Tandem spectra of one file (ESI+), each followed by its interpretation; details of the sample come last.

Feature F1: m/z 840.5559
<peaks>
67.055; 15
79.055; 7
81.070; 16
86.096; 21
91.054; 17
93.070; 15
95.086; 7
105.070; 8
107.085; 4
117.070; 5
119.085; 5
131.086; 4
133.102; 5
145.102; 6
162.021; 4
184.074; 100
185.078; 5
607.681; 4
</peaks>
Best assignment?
The ion is best explained as C49H79NO8P+. Retention time: 8.4 min.
Annotated peaks: 184.074 C5H15NO4P+; 145.102 C11H13+; 133.102 C10H13+; 131.086 C10H11+; 119.085 C9H11+; 117.070 C9H9+; 105.070 C8H9+; 95.086 C7H11+; 93.070 C7H9+; 91.054 C7H7+; 86.096 C5H12N+; 81.070 C6H9+; 79.055 C6H7+; 67.055 C5H7+

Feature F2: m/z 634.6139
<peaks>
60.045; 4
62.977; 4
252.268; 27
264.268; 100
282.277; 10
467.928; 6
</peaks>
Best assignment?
Likely formula C41H79NO3 ([M+H]+, ion C41H80NO3+). Likely class: Sphingolipids. Retention time: 8.5 min.
Annotated peaks: 264.268 C18H34N+; 252.268 C17H34N+; 60.045 C2H6NO+

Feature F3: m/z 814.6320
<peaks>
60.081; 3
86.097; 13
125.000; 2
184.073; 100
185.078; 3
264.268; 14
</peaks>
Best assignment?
PC 38:2, C46H88NO8P, [M+H]+; phosphatidylcholine by its class-specific fragments. Sum composition; the individual chains are not resolved. Retention time: 8.1 min.
Annotated peaks: 264.268 C18H34N+; 184.073 C5H15NO4P+; 86.097 C5H12N+

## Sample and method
Source: Mus musculus
Mass spectrometer: Q Exactive
Preparation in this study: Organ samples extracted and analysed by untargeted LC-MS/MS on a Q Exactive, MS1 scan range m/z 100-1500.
Sex: female
Material: heart
Dataset: ABX 3D Mouse Plates 22-28
Keywords: 3DMouse
Accession: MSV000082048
